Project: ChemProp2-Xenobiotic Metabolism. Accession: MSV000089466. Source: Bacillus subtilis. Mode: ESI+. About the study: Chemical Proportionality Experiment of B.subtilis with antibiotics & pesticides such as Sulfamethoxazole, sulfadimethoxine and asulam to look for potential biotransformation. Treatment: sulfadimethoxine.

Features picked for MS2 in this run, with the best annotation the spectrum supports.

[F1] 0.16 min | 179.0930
+++, > 50 %: 137.0824 [C6H9N4+ (C2H2O lost)]. ++, 10–50 %: 95.0609 [C5H7N2+ (C3H4N2O lost)] / 179.0923 [C8H11N4O+ (precursor)]. +, ≤ 10 %: 68.0501 [C4H6N+] / 110.0715 [C5H8N3+ (C3H3NO lost)] / 120.0557 [C6H6N3+ (C2H5NO lost)] / 161.0820 [C8H9N4+ (H2O lost)].
Interpretation: Ion formula C8H11N4O+; adduct and structure open. Confidence 1.00.

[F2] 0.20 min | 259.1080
+++, > 50 %: 146.0602 [C9H8NO+]. ++, 10–50 %: 86.0606 [C4H8NO+] / 213.1017 [C13H13N2O+ (CH2O2 lost)] / 241.0976 [C14H13N2O2+ (H2O lost)] / 259.1090 [C14H15N2O3+ (precursor)]. +, ≤ 10 %: 95.1305 / 125.0463 / 173.9230 / 231.1133 [C13H15N2O2+ (CO lost)].
Interpretation: Ion formula C14H15N2O3+; adduct and structure open. Confidence 1.00.
Ranked candidates for C14H14N2O3 [M+H]+: O=C1C(=Cc2ccccc2)NC(=O)C2(O)CCCN12, p=14% | O=C1CCCN1C(=O)Cc1c[nH]c2ccc(O)cc12 (in silico), p=5% | not listed, p=81%

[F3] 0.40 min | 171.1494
+++, > 50 %: 72.0451 [C3H6NO+ (C6H13N lost)] / 89.0716 [C3H9N2O+ (C6H10 lost)] / 171.1494 [C9H19N2O+ (precursor)]. ++, 10–50 %: 55.0550 [C4H7+] / 83.0861 [C6H11+ (C3H8N2O lost)].
Interpretation: Likely formula C9H18N2O ([M+H]+, ion C9H19N2O+). Confidence 0.90.
Ranked candidates for C9H18N2O [M+H]+: 3-Cyclohexyl-1,1-dimethylurea, CN(C)C(=O)NC1CCCCC1, p=14% | not listed, p=86%

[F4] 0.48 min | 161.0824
+++, > 50 %: 68.0502 [C4H6N+ (C4H3N3 lost)] / 93.0452 [C5H5N2+ (C3H4N2 lost)] / 120.0559 [C6H6N3+ (C2H3N lost)] / 161.0824 [C8H9N4+ (precursor)]. ++, 10–50 %: 79.0297 [C4H3N2+ (C4H6N2 lost)] / 95.0609 [C5H7N2+ (C3H2N2 lost)] / 96.0449 / 119.0607 [C7H7N2+ (CH2N2 lost)] / 121.0637 [C6H7N3+•] / 134.0715 [C7H8N3+ (HCN lost)].
Interpretation: Ion formula C8H9N4+; adduct and structure open. Confidence 1.00.

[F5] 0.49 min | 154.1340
+++, > 50 %: 57.0455 [C2H5N2+ (C6H11N lost)] / 154.1340 [C8H16N3+ (precursor)]. ++, 10–50 %: 57.0706 [C4H9+ (C4H7N3 lost)] / 98.0717 [C4H8N3+ (C4H8 lost)] / 113.1077 [C6H13N2+ (C2H3N lost)]. +, ≤ 10 %: 96.0813 [C6H10N+ (C2H6N2 lost)].
Interpretation: Likely formula C8H15N3 ([M+H]+, ion C8H16N3+). Confidence 0.91.

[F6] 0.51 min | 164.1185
+++, > 50 %: 123.0918 [C7H11N2+ (C2H3N lost)] / 164.1184 [C9H14N3+ (precursor)]. ++, 10–50 %: 82.0658 [C5H8N+ (C4H6N2 lost)]. +, ≤ 10 %: 88.0223 / 91.0579 / 116.0529.
Interpretation: Ion formula C9H14N3+; adduct and structure open. Confidence 1.00.

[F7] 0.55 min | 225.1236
+++, > 50 %: 86.0607 [C4H8NO+] / 111.0921 [C6H11N2+] / 113.0705 [C5H9N2O+] / 141.0659 [C6H9N2O2+ (C5H8O lost)] / 145.0762 [C9H9N2+ (C2H8O3 lost)]. ++, 10–50 %: 157.0762 [C10H9N2+ (CH8O3 lost)] / 169.0606 [C7H9N2O3+ (C4H8 lost)] / 179.1184 [C10H15N2O+ (CH2O2 lost)] / 197.1291 [C10H17N2O2+ (CO lost)] / 207.1128 [C11H15N2O2+ (H2O lost)].
Interpretation: Ion formula C11H17N2O3+; adduct and structure open. Confidence 0.94.

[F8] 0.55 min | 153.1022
+++, > 50 %: 70.0658 [C4H8N+ (C4H5NO lost)] / 153.1023 [C8H13N2O+ (precursor)]. ++, 10–50 %: 56.0502 [C3H6N+ (C5H7NO lost)] / 98.0603 [C5H8NO+ (C3H5N lost)] / 107.0859 / 111.0443 / 125.0708 [C6H9N2O+ (C2H4 lost)]. +, ≤ 10 %: 80.0499 [C5H6N+ (C3H7NO lost)] / 97.0763 [C5H9N2+ (C3H4O lost)] / 125.0962.
Interpretation: Ion formula C8H13N2O+; adduct and structure open. Confidence 0.98.
